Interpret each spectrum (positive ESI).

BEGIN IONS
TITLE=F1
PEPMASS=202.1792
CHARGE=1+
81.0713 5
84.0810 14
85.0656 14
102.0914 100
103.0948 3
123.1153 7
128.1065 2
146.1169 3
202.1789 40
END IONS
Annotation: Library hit: 4-Hydroxy-1-(2-hydroxyethyl)-2,2,6,6-tetramethylpiperidine; C11H23NO2; [M+H]+; CC1(C)CC(O)CC(C)(C)N1CCO. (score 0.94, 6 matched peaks). Retention time: 0.3 min.
Fragment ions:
202.1789: C11H24NO2+ precursor
146.1169: C7H16NO2+ (loss of C4H8)
128.1065: C7H14NO+ (loss of C4H10O)
102.0914: C5H12NO+
85.0656: C5H9O+
84.0810: C5H10N+ tetrahydropyridinium (piperidine type)

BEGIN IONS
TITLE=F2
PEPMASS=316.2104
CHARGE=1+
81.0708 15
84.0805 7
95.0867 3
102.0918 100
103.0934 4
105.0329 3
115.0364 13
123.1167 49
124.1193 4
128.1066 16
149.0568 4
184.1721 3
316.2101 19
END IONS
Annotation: C16H30NO5+; most likely C16H29NO5 as [M+H]+. No structure assigned. (p = 0.91). Retention time: 2.2 min.
Possible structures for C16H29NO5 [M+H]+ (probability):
COC(=O)CCC(=O)OCCN1C(C)(C)CC(O)CC1(C)C (0.11)
CC1(C)CC(OC(=O)CCCC(=O)O)CC(C)(C)N1CCO (in silico) (0.03)
COC(=O)CCC(=O)OC1CC(C)(C)N(CCO)C(C)(C)C1 (in silico) (0.03)
none of these (0.83)
Fragment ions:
316.2101: C16H30NO5+ precursor
128.1066: C7H14NO+
123.1167: C9H15+
102.0918: C5H12NO+
84.0805: C5H10N+

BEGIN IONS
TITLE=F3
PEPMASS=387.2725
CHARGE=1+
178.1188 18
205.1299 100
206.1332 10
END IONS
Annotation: Composition C20H36N4NaO2+; not identified further. (p = 0.98). Retention time: 3.7 min.
Fragment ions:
205.1299: C10H18N2NaO+

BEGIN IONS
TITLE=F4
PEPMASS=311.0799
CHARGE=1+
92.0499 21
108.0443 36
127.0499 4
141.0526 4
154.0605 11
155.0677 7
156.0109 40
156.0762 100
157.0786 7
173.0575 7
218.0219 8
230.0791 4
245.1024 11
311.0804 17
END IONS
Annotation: Composition C12H15N4O4S+; not identified further. (p = 1.00). Retention time: 3.8 min.
Fragment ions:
311.0804: C12H15N4O4S+ precursor
245.1024: C12H13N4O2+ (loss of H2O2S)
218.0219: C6H8N3O4S+ (loss of C6H7N)
156.0762: C6H10N3O2+
156.0109: C6H6NO2S+
154.0605: C6H8N3O2+
108.0443: C6H6NO+
92.0499: C6H6N+

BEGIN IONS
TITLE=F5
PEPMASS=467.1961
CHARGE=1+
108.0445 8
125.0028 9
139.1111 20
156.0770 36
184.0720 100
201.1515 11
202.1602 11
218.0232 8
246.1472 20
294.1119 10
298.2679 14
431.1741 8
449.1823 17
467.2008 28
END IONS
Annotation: Ion C22H24FN8O3+; neutral C22H23FN8O3, RDBE 15; structure open. Retention time: 5.4 min.
Fragment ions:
449.1823: C22H22FN8O2+ (loss of H2O)
431.1741: C22H20FN8O+ (loss of 2 H2O)
246.1472: C8H17FN7O+
139.1111: C9H15O+

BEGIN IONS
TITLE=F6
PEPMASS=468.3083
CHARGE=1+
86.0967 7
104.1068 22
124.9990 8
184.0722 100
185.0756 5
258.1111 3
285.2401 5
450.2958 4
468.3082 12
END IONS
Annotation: lysophosphatidylcholine; LPC 14:0; C22H46NO7P; [M+H]+. Retention time: 5.8 min.
Fragment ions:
468.3082: C22H47NO7P+ precursor
450.2958: C22H45NO6P+ (loss of H2O)
124.9990: C2H6O4P+
104.1068: C5H14NO+
86.0967: C5H12N+

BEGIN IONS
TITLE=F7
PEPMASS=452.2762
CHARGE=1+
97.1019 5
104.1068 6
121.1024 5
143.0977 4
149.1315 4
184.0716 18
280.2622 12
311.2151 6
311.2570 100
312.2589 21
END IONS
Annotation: Composition C21H43NO7P+; not identified further. (p = 0.99). Retention time: 6.0 min.
Fragment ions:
311.2570: C19H35O3+
280.2622: C18H34NO+
149.1315: C11H17+
104.1068: C5H14NO+
97.1019: C7H13+

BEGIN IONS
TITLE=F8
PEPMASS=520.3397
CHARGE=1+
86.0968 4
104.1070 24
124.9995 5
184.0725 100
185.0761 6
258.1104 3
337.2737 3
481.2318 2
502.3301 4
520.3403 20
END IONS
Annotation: LPC 18:2, C26H50NO7P, [M+H]+; lysophosphatidylcholine by its class-specific fragments. Retention time: 6.2 min.
Fragment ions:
520.3403: C26H51NO7P+ precursor
124.9995: C2H6O4P+
104.1070: C5H14NO+
86.0968: C5H12N+

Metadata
Source: Mus musculus
MS platform: impact
Study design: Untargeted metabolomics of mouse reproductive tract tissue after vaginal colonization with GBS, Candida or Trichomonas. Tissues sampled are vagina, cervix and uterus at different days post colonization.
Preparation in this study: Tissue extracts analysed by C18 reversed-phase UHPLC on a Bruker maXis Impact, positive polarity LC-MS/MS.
Sample: treatment: GBS colonization; method: C18 RP-UHPLC positive maXis Impact; material: vagina
